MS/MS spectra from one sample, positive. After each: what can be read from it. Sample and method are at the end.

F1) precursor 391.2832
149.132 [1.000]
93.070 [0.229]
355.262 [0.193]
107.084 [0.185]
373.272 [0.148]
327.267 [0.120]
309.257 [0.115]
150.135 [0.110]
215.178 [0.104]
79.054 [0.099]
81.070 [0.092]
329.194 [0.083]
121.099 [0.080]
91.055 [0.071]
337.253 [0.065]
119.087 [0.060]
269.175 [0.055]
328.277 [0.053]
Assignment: The ion is C24H39O4+. Confidence 1.00. Retention time: 3.5 min.
Fragment ions: 373.272 = C24H37O3+ (H2O lost); 355.262 = C24H35O2+ (2 H2O lost); 337.253 = C24H33O+ (3 H2O lost); 327.267 = C23H35O+ (CH2O2 + H2O lost); 309.257 = C23H33+ (CH6O4 lost); 269.175 = C15H25O4+ (C9H14 lost); 215.178 = C16H23+ (C8H16O4 lost); 149.132 = C11H17+; 107.084 = C8H11+; 93.070 = C7H9+; 91.055 = C7H7+; 81.070 = C6H9+; 79.054 = C6H7+

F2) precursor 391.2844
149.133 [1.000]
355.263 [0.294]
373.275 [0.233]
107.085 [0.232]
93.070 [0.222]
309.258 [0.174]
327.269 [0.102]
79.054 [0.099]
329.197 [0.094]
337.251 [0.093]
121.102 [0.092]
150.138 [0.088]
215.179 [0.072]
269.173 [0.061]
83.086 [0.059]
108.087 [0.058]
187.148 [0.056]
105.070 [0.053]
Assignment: The ion is C24H39O4+. Confidence 1.00. Retention time: 3.5 min.
Fragment ions: 373.275 = C24H37O3+ (H2O lost); 355.263 = C24H35O2+ (2 H2O lost); 337.251 = C24H33O+ (3 H2O lost); 327.269 = C23H35O+ (CH2O2 + H2O lost); 309.258 = C23H33+ (CH6O4 lost); 269.173 = C15H25O4+ (C9H14 lost); 215.179 = C16H23+ (C8H16O4 lost); 187.148 = C14H19+; 149.133 = C11H17+; 121.102 = C9H13+; 107.085 = C8H11+; 105.070 = C8H9+; 93.070 = C7H9+; 83.086 = C6H11+; 79.054 = C6H7+

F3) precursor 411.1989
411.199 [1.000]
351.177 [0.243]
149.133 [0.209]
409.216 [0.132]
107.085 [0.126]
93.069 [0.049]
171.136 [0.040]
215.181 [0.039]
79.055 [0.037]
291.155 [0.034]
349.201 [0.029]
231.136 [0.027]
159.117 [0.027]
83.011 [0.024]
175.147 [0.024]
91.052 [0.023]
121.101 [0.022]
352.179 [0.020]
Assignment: C19H32NaO8+; most likely C19H32O8 as [M+Na]+. No structure assigned. Class: Carboxylic acids and derivatives. Confidence 0.94. Retention time: 3.6 min.
Fragment ions: 411.199 = C19H32NaO8+ precursor; 351.177 = C17H28NaO6+ (C2H4O2 lost); 291.155 = C15H24NaO4+ (C4H8O4 lost); 231.136 = C13H20NaO2+ (C6H12O6 lost); 175.147 = C13H19+; 159.117 = C12H15+; 121.101 = C9H13+; 107.085 = C8H11+; 93.069 = C7H9+; 83.011 = C2H4NaO2+; 79.055 = C6H7+

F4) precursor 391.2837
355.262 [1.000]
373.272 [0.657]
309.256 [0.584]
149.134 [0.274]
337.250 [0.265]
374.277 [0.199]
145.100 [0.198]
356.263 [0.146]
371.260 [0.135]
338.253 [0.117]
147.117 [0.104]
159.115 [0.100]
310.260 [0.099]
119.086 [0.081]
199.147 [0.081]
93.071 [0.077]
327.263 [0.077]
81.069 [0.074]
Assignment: Tentative: 12-Ketolithocholic acid (C24H38O4, [M+H]+), CC(CCC(=O)O)C1CCC2C3CCC4CC(O)CCC4(C)C3CC(=O)C12C, or a close isomer. Retention time: 3.6 min.
Fragment ions: 373.272 = C24H37O3+ (H2O lost); 355.262 = C24H35O2+ (2 H2O lost); 337.250 = C24H33O+ (3 H2O lost); 309.256 = C23H33+ (CH6O4 lost); 199.147 = C15H19+ (C9H20O4 lost); 147.117 = C11H15+; 145.100 = C11H13+; 119.086 = C9H11+; 81.069 = C6H9+

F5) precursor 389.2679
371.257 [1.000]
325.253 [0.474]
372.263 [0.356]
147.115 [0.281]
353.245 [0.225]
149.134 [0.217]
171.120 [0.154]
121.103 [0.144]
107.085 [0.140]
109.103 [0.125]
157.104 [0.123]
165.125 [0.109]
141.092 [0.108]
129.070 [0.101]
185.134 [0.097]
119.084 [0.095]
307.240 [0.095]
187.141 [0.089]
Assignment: The ion is C24H37O4+. Confidence 0.97. Retention time: 3.6 min.
Ranked candidates for C24H36O4 [M+H]+: 0.10 3,12-Diketocholanic acid, CC(CCC(=O)O)C1CCC2C3CCC4CC(=O)CCC4(C)C3CC(=O)C12C; 0.90 none of these
Fragment ions: 372.263 = C24H36O3+•; 371.257 = C24H35O3+ (H2O lost); 353.245 = C24H33O2+ (2 H2O lost); 325.253 = C23H33O+ (CH2O2 + H2O lost); 307.240 = C23H31+ (CH6O4 lost); 129.070 = C10H9+; 119.084 = C9H11+; 107.085 = C8H11+

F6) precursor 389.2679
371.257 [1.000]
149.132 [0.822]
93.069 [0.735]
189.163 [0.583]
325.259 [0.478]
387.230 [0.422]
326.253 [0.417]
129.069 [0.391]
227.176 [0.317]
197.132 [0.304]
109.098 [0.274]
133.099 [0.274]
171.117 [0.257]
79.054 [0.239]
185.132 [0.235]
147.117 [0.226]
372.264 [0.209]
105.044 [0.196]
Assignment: The ion is C24H37O4+. Confidence 0.94. Retention time: 3.7 min.
Ranked candidates for C24H36O4 [M+H]+: 0.25 3,12-Diketocholanic acid, CC(CCC(=O)O)C1CCC2C3CCC4CC(=O)CCC4(C)C3CC(=O)C12C; 0.03 3beta-Hydroxy-7-oxochol-5-en-24-oic Acid, CC(CCC(=O)O)C1CCC2C3C(=O)C=C4CC(O)CCC4(C)C3CCC12C; 0.72 none of these
Fragment ions: 372.264 = C24H36O3+•; 371.257 = C24H35O3+ (H2O lost); 197.132 = C15H17+ (C9H20O4 lost); 189.163 = C14H21+; 185.132 = C14H17+; 171.117 = C13H15+; 149.132 = C11H17+; 147.117 = C11H15+; 129.069 = C10H9+; 93.069 = C7H9+; 79.054 = C6H7+

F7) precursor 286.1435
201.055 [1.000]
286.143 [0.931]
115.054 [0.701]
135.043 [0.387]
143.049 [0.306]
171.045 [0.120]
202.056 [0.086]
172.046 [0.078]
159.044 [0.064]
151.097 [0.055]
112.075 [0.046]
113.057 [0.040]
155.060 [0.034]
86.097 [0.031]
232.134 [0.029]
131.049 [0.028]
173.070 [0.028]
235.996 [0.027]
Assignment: [M+H]+ of Piperine (C17H19NO3); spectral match. O=C(C=CC=Cc1ccc2c(c1)OCO2)N1CCCCC1. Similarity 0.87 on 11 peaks. Retention time: 3.7 min.
Fragment ions: 286.143 = C17H20NO3+ precursor; 201.055 = C12H9O3+ (piece *C(=O)C=CC=Cc1ccc2c(c1)OCO2); 171.045 = C11H7O2+ (C6H13NO lost); 159.044 = C10H7O2+ (C7H13NO lost); 143.049 = C10H7O+ (C7H13NO2 lost); 135.043 = C8H7O2+ (C9H13NO lost); 115.054 = C9H7+ (C8H13NO3 lost); 112.075 = C6H10NO+ (piece *C(=O)N1CCCCC1); 86.097 = C5H12N+ (piece *N1CCCCC1)

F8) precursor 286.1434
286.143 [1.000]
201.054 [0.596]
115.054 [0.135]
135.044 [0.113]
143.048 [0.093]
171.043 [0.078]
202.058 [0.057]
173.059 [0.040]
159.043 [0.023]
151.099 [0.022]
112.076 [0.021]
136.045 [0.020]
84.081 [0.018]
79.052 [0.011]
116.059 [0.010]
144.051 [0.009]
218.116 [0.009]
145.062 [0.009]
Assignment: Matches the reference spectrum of Piperine. Formula C17H19NO3, ion [M+H]+, structure O=C(C=CC=Cc1ccc2c(c1)OCO2)N1CCCCC1. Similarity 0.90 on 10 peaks. Retention time: 3.7 min.
Fragment ions: 286.143 = C17H20NO3+ precursor; 201.054 = C12H9O3+ (piece *C(=O)C=CC=Cc1ccc2c(c1)OCO2); 173.059 = C11H9O2+ (piece *C=CC=Cc1ccc2c(c1)OCO2); 171.043 = C11H7O2+ (C6H13NO lost); 159.043 = C10H7O2+ (C7H13NO lost); 143.048 = C10H7O+ (C7H13NO2 lost); 135.044 = C8H7O2+ (C9H13NO lost); 115.054 = C9H7+ (C8H13NO3 lost); 112.076 = C6H10NO+ (piece *C(=O)N1CCCCC1); 84.081 = C5H10N+ tetrahydropyridinium (piperidine type)

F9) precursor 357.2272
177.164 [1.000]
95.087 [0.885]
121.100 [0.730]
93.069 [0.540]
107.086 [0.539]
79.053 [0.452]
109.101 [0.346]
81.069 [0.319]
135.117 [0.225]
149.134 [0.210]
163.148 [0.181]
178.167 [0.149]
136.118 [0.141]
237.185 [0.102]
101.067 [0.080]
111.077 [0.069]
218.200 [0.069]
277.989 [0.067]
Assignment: C19H33O6+; most likely C19H32O6 as [M+H]+. No structure assigned. Confidence 0.95. Retention time: 4.0 min.
Fragment ions: 237.185 = C15H25O2+ (C4H8O4 lost); 177.164 = C13H21+ (C6H12O6 lost); 163.148 = C12H19+ (C7H14O6 lost); 135.117 = C10H15+; 109.101 = C8H13+; 107.086 = C8H11+; 93.069 = C7H9+; 81.069 = C6H9+; 79.053 = C6H7+

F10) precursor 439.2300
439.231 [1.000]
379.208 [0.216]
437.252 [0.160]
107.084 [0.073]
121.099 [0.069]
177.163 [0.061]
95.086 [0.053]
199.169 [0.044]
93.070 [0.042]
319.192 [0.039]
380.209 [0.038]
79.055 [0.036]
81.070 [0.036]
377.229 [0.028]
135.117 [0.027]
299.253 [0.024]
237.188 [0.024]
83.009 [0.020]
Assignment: C21H36NaO8+; most likely C21H36O8 as [M+Na]+. No structure assigned. Confidence 0.95. Retention time: 4.0 min.
Fragment ions: 439.231 = C21H36NaO8+ precursor; 379.208 = C19H32NaO6+ (C2H4O2 lost); 377.229 = C20H34NaO5+ (CH2O3 lost); 199.169 = C12H23O2+; 177.163 = C13H21+; 135.117 = C10H15+; 95.086 = C7H11+; 93.070 = C7H9+; 81.070 = C6H9+; 79.055 = C6H7+

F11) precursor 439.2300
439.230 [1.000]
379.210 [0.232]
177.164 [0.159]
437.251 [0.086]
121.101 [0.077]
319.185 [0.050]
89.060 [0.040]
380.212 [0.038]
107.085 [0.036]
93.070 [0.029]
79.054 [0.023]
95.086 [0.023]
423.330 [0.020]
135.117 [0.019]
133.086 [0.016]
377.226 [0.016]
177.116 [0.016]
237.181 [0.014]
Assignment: C21H36NaO8+; most likely C21H36O8 as [M+Na]+. No structure assigned. Class: Carboxylic acids and derivatives. Confidence 0.95. Retention time: 4.2 min.
Fragment ions: 439.230 = C21H36NaO8+ precursor; 237.181 = C13H26NaO2+; 177.164 = C13H21+; 135.117 = C10H15+; 133.086 = C6H13O3+; 121.101 = C9H13+; 107.085 = C8H11+; 93.070 = C7H9+; 89.060 = C4H9O2+; 79.054 = C6H7+

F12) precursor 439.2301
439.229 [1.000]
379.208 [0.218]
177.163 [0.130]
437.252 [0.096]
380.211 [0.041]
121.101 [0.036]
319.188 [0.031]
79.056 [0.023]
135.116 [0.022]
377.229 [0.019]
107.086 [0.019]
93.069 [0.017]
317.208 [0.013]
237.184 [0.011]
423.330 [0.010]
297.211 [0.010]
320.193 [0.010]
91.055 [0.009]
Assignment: C21H36NaO8+; most likely C21H36O8 as [M+Na]+. No structure assigned. Confidence 0.98. Retention time: 4.2 min.
Fragment ions: 439.229 = C21H36NaO8+ precursor; 379.208 = C19H32NaO6+ (C2H4O2 lost); 377.229 = C20H34NaO5+ (CH2O3 lost); 317.208 = C18H30NaO3+ (C3H6O5 lost); 237.184 = C15H25O2+; 177.163 = C13H21+; 135.116 = C10H15+; 121.101 = C9H13+; 107.086 = C8H11+; 93.069 = C7H9+; 91.055 = C7H7+

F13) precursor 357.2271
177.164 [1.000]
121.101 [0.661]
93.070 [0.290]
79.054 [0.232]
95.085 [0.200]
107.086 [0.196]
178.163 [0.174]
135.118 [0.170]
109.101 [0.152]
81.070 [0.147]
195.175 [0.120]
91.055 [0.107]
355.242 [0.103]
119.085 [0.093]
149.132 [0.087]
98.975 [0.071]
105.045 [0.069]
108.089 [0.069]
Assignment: C19H33O6+; most likely C19H32O6 as [M+H]+. No structure assigned. Confidence 0.94. Retention time: 4.2 min.
Fragment ions: 195.175 = C13H23O+ (C6H10O5 lost); 177.164 = C13H21+ (C6H12O6 lost); 149.132 = C11H17+; 121.101 = C9H13+; 119.085 = C9H11+; 109.101 = C8H13+; 107.086 = C8H11+; 95.085 = C7H11+; 93.070 = C7H9+; 81.070 = C6H9+; 79.054 = C6H7+

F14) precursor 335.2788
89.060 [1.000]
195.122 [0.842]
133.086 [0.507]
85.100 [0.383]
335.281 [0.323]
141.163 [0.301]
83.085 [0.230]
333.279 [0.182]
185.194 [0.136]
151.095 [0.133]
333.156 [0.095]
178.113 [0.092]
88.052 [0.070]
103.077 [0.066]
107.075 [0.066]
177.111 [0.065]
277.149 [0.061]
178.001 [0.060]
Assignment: C18H39O5+; most likely C18H38O5 as [M+H]+. No structure assigned. Confidence 0.93. Retention time: 4.2 min.
Ranked candidates for C18H38O5 [M+H]+: 0.17 2-[2-[2-(2-decoxyethoxy)ethoxy]ethoxy]ethanol, CCCCCCCCCCOCCOCCOCCOCCO; 0.83 none of these
Fragment ions: 335.281 = C18H39O5+ precursor; 195.122 = C8H19O5+ (C10H20 lost); 151.095 = C6H15O4+ (C12H24O lost); 141.163 = C10H21+ (C8H18O5 lost); 85.100 = C6H13+; 83.085 = C6H11+

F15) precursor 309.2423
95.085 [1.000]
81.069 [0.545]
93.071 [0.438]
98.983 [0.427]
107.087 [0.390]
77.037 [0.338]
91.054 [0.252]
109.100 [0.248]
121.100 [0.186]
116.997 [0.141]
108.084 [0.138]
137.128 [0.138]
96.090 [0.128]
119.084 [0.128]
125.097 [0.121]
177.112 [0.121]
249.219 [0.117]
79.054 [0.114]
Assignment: The ion is C19H33O3+. Confidence 1.00. Retention time: 4.3 min.
Fragment ions: 249.219 = C17H29O+ (C2H4O2 lost); 125.097 = C8H13O+ (C11H20O2 lost); 121.100 = C9H13+ (C10H20O3 lost); 109.100 = C8H13+; 95.085 = C7H11+; 93.071 = C7H9+; 91.054 = C7H7+; 81.069 = C6H9+; 79.054 = C6H7+

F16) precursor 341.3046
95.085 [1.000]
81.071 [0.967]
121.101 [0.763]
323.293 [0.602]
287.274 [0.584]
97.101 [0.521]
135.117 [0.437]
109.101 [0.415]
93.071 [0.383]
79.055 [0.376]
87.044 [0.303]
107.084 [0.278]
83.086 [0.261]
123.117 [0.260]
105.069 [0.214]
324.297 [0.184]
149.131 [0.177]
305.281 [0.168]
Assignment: C21H41O3+; most likely C21H40O3 as [M+H]+. No structure assigned. Confidence 0.97. Retention time: 5.2 min.
Ranked candidates for C21H40O3 [M+H]+: 0.27 henicosa-12,15-diene-1,2,4-triol, CCCCCC=CCC=CCCCCCCCC(O)CC(O)CO; 0.05 henicosa-12,15-diene-1,2,3-triol, CCCCCC=CCC=CCCCCCCCCC(O)C(O)CO; 0.68 none of these
Fragment ions: 323.293 = C21H39O2+ (H2O lost); 287.274 = C21H35+ (3 H2O lost); 149.131 = C11H17+ (C10H24O3 lost); 135.117 = C10H15+; 123.117 = C9H15+; 121.101 = C9H13+; 109.101 = C8H13+; 107.084 = C8H11+; 105.069 = C8H9+; 97.101 = C7H13+; 95.085 = C7H11+; 87.044 = C4H7O2+; 83.086 = C6H11+; 81.071 = C6H9+; 79.055 = C6H7+

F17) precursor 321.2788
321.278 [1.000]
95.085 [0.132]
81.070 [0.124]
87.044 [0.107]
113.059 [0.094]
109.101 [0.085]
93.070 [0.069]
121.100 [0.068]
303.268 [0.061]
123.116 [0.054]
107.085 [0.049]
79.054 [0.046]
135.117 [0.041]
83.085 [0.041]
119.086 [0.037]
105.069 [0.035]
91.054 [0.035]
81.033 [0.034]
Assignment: The ion is C21H37O2+. Confidence 1.00. Retention time: 5.3 min.
Fragment ions: 321.278 = C21H37O2+ precursor; 303.268 = C21H35O+ (H2O lost); 135.117 = C10H15+ (C11H22O2 lost); 123.116 = C9H15+ (C12H22O2 lost); 121.100 = C9H13+; 119.086 = C9H11+; 113.059 = C6H9O2+; 109.101 = C8H13+; 107.085 = C8H11+; 105.069 = C8H9+; 95.085 = C7H11+; 93.070 = C7H9+; 91.054 = C7H7+; 87.044 = C4H7O2+; 83.085 = C6H11+; 81.070 = C6H9+; 81.033 = C5H5O+; 79.054 = C6H7+

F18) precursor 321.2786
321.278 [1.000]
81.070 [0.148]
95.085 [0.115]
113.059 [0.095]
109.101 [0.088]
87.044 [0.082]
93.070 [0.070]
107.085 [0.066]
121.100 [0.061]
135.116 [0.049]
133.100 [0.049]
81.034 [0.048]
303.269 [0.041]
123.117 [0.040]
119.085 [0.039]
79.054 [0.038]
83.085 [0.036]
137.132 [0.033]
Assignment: The ion is C21H37O2+. Confidence 1.00. Retention time: 5.3 min.
Fragment ions: 321.278 = C21H37O2+ precursor; 303.269 = C21H35O+ (H2O lost); 137.132 = C10H17+ (C11H20O2 lost); 135.116 = C10H15+ (C11H22O2 lost); 133.100 = C10H13+ (C11H24O2 lost); 123.117 = C9H15+ (C12H22O2 lost); 121.100 = C9H13+; 119.085 = C9H11+; 113.059 = C6H9O2+; 109.101 = C8H13+; 107.085 = C8H11+; 95.085 = C7H11+; 93.070 = C7H9+; 87.044 = C4H7O2+; 83.085 = C6H11+; 81.070 = C6H9+; 81.034 = C5H5O+; 79.054 = C6H7+

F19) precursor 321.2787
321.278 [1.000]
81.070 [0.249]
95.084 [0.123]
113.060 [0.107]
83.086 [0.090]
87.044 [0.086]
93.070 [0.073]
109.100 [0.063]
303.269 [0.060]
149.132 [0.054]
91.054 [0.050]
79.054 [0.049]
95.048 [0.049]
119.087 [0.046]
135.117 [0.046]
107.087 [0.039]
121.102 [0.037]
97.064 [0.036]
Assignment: The ion is C21H37O2+. Confidence 1.00. Retention time: 5.3 min.
Fragment ions: 321.278 = C21H37O2+ precursor; 303.269 = C21H35O+ (H2O lost); 149.132 = C11H17+ (C10H20O2 lost); 135.117 = C10H15+ (C11H22O2 lost); 113.060 = C6H9O2+; 109.100 = C8H13+; 97.064 = C6H9O+; 93.070 = C7H9+; 91.054 = C7H7+; 87.044 = C4H7O2+; 83.086 = C6H11+; 81.070 = C6H9+; 79.054 = C6H7+

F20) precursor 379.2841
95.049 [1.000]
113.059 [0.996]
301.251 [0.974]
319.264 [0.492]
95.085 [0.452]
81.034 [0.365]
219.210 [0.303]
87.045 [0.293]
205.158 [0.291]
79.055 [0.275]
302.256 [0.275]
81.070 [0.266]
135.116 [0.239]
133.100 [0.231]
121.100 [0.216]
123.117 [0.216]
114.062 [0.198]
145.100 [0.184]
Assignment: The ion is C23H39O4+. Confidence 1.00. Retention time: 5.7 min.
Fragment ions: 319.264 = C21H35O2+ (C2H4O2 lost); 301.251 = C21H33O+ (C2H6O3 lost); 219.210 = C16H27+ (C7H12O4 lost); 205.158 = C14H21O+ (C9H18O3 lost); 145.100 = C11H13+; 135.116 = C10H15+; 133.100 = C10H13+; 123.117 = C9H15+; 121.100 = C9H13+; 113.059 = C6H9O2+; 95.085 = C7H11+; 95.049 = C6H7O+; 87.045 = C4H7O2+; 81.070 = C6H9+; 81.034 = C5H5O+

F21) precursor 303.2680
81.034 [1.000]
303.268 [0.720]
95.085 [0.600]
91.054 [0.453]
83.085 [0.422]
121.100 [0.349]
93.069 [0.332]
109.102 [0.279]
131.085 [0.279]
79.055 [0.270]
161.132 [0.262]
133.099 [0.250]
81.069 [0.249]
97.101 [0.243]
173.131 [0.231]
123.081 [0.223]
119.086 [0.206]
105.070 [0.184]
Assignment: The ion is C21H35O+. Confidence 1.00. Retention time: 5.9 min.
Ranked candidates for C21H34O [M+H]+: 0.11 2-[(8Z,11Z)-heptadeca-8,11-dienyl]furan, CCCCCC=CCC=CCCCCCCCc1ccco1; 0.89 none of these
Fragment ions: 303.268 = C21H35O+ precursor; 161.132 = C12H17+ (C9H18O lost); 131.085 = C10H11+ (C11H24O lost); 121.100 = C9H13+ (C12H22O lost); 119.086 = C9H11+ (C12H24O lost); 109.102 = C8H13+ (C13H22O lost); 105.070 = C8H9+ (C13H26O lost); 97.101 = C7H13+; 95.085 = C7H11+; 93.069 = C7H9+; 91.054 = C7H7+; 83.085 = C6H11+; 81.069 = C6H9+; 81.034 = C5H5O+; 79.055 = C6H7+

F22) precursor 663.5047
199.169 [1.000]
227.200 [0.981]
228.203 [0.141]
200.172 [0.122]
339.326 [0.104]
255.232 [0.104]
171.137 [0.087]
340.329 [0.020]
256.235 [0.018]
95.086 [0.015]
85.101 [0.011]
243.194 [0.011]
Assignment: The ion is C36H71O10+. Another ion of the same compound would help confirm this. Confidence 0.96. Retention time: 7.1 min.
Fragment ions: 339.326 = C22H43O2+; 255.232 = C16H31O2+; 227.200 = C14H27O2+; 199.169 = C12H23O2+; 171.137 = C10H19O2+

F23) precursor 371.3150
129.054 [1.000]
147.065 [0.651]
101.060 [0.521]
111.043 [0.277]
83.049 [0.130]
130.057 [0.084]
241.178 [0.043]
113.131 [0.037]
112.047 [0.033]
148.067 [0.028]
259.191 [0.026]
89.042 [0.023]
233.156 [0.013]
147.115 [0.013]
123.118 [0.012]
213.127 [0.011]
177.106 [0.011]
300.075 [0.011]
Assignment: C22H42O4, [M+H]+: Di(2-ethylhexyl) adipate or an isomer (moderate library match). C(CC)(CCCC)COC(=O)CCCCC(=O)OCC(CC)CCCC. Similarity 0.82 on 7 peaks. Retention time: 7.2 min.
Fragment ions: 259.191 = C14H27O4+ (C8H16 lost); 241.178 = C14H25O3+ (C8H18O lost); 147.065 = C6H11O4+; 129.054 = C6H9O3+; 111.043 = C6H7O2+; 101.060 = C5H9O2+; 83.049 = C5H7O+

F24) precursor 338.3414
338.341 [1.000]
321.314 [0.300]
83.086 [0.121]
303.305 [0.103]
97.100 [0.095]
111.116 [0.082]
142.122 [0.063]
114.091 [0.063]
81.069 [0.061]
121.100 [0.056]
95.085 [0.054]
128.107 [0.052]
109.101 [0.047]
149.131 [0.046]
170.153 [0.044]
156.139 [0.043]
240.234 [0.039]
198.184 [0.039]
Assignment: Lipid FA 22:1 amide (C22H43NO, [M+H]+), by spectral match. Retention time: 7.4 min.
Fragment ions: 338.341 = C22H44NO+ precursor; 321.314 = C22H41O+ (NH3 lost); 303.305 = C22H39+ (H2O + NH3 lost); 198.184 = C12H24NO+ (C10H20 lost); 170.153 = C10H20NO+ (C12H24 lost); 156.139 = C9H18NO+ (C13H26 lost); 142.122 = C8H16NO+ (C14H28 lost); 128.107 = C7H14NO+; 121.100 = C9H13+; 114.091 = C6H12NO+; 111.116 = C8H15+; 109.101 = C8H13+; 97.100 = C7H13+; 95.085 = C7H11+; 83.086 = C6H11+; 81.069 = C6H9+

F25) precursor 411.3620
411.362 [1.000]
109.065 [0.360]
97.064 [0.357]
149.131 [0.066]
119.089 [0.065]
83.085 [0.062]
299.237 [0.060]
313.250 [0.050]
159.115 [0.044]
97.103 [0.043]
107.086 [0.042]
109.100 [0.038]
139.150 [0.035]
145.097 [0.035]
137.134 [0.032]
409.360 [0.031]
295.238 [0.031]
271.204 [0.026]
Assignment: C29H47O+; most likely C29H46O as [M+H]+. No structure assigned. Class: Steroids and steroid derivatives. Confidence 0.94. Retention time: 8.7 min.
Ranked candidates for C29H46O [M+H]+: 0.21 Stigmasta-4,22-dien-3-one, CCC(C=CC(C)C1CCC2C3CCC4=CC(=O)CCC4(C)C3CCC12C)C(C)C; 0.03 C=C(CCC(C)C1CCC2C3CCC4=CC(=O)CCC4(C)C3CCC12C)C(C)CC; 0.76 none of these
Fragment ions: 411.362 = C29H47O+ precursor; 313.250 = C22H33O+ (C7H14 lost); 299.237 = C21H31O+ (C8H16 lost); 271.204 = C19H27O+ (C10H20 lost); 149.131 = C11H17+; 109.065 = C7H9O+; 107.086 = C8H11+; 97.064 = C6H9O+; 83.085 = C6H11+

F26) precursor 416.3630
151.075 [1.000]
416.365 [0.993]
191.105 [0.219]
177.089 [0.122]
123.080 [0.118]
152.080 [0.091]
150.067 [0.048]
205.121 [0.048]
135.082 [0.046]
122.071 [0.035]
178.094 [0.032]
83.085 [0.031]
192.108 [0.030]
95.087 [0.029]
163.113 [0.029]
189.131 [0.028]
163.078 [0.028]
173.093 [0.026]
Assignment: No annotation. Retention time: 8.8 min.

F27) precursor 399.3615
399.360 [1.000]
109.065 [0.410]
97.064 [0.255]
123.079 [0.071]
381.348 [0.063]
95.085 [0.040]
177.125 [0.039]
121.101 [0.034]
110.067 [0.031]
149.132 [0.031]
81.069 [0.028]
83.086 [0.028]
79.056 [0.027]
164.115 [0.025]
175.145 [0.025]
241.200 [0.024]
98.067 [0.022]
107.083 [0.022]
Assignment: The ion is C28H47O+. Confidence 1.00. Retention time: 8.9 min.
Fragment ions: 399.360 = C28H47O+ precursor; 381.348 = C28H45+ (H2O lost); 149.132 = C11H17+; 123.079 = C8H11O+; 121.101 = C9H13+; 109.065 = C7H9O+; 97.064 = C6H9O+; 95.085 = C7H11+; 83.086 = C6H11+; 81.069 = C6H9+

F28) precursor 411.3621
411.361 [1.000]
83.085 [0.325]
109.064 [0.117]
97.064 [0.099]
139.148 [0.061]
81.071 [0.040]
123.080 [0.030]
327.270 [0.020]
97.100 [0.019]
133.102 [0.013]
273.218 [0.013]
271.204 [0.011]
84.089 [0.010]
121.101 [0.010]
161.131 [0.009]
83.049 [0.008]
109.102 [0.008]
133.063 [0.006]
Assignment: C29H47O+; most likely C29H46O as [M+H]+. No structure assigned. Confidence 0.98. Retention time: 9.0 min.
Ranked candidates for C29H46O [M+H]+: 0.49 Stigmasta-4,22-dien-3-one, CCC(C=CC(C)C1CCC2C3CCC4=CC(=O)CCC4(C)C3CCC12C)C(C)C; 0.04 C=C(C)C(C)(C)CCC(C)C1CCC2C3CCC4=CC(=O)CCC4(C)C3CCC12C; 0.04 CCC(=CCC(C)C)C(C)C1CCC2C3CCC4=CC(=O)CCC4(C)C3CCC12C; 0.43 none of these
Fragment ions: 411.361 = C29H47O+ precursor; 139.148 = C10H19+; 123.080 = C8H11O+; 109.064 = C7H9O+; 97.100 = C7H13+; 97.064 = C6H9O+; 83.085 = C6H11+; 81.071 = C6H9+

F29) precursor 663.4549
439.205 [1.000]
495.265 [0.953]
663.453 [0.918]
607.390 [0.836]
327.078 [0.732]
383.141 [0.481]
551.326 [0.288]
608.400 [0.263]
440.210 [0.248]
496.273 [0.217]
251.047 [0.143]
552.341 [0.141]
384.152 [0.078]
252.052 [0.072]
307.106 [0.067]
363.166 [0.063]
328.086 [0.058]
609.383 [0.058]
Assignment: Formula C42H63O4P, ion [M+H]+. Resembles Tris(2,4-di-tert-butylphenyl)phosphate (CC(C)(C)c1ccc(OP(=O)(Oc2ccc(C(C)(C)C)cc2C(C)(C)C)Oc2ccc(C(C)(C)C)cc2C(C)(C)C)c(C(C)(C)C)c1) but not peak for peak; possibly an isomer. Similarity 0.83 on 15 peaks. Retention time: 9.2 min.
Fragment ions: 663.453 = C42H64O4P+ precursor; 608.400 = C38H57O4P+•; 607.390 = C38H56O4P+ (C4H8 lost); 551.326 = C34H48O4P+ (C8H16 lost); 496.273 = C30H41O4P+•; 495.265 = C30H40O4P+ (C12H24 lost); 439.205 = C26H32O4P+; 383.141 = C22H24O4P+; 327.078 = C18H16O4P+

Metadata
Organism or sample type: Homo sapiens
MS platform: maXis
Extract: 90% ethanol
Method: RP C18 LC-MS/MS positive, maXis qTOF
Material: feces (swab extract)
Title: AMG 500 antibiotics 09222016
Accession: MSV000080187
